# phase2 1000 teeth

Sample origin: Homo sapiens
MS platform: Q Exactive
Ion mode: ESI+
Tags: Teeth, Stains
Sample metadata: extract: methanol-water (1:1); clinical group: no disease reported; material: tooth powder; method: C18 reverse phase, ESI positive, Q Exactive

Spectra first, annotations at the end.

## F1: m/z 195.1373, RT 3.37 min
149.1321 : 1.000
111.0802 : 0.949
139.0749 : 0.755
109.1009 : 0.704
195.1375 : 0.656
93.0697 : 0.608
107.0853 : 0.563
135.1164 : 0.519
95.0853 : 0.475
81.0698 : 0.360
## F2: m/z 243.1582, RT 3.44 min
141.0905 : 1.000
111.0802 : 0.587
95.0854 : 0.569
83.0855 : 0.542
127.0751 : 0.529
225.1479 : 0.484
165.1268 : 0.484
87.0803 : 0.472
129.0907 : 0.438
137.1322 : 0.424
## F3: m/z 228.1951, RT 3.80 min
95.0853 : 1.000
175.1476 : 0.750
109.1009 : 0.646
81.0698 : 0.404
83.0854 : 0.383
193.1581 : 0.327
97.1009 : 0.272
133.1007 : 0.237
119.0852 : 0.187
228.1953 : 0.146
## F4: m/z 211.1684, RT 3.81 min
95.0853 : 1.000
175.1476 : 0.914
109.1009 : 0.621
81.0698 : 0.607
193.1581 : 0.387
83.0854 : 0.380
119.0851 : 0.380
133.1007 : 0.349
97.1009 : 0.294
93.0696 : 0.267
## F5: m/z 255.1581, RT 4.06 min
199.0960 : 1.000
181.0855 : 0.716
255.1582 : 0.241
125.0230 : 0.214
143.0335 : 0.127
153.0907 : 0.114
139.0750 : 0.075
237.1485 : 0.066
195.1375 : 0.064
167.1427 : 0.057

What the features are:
F1 (195.1373): Composition C12H19O2+; not identified further. Confidence 1.00.
F2 (243.1582): Ion C13H23O4+, likely [M+H]+ of C13H22O4; structure open. Confidence 0.81.
F3 (228.1951): Composition C13H26NO2+; not identified further.
F4 (211.1684): Composition C13H23O2+; not identified further. Confidence 1.00.
F5 (255.1581): Composition C14H23O4+; not identified further. Confidence 0.99.
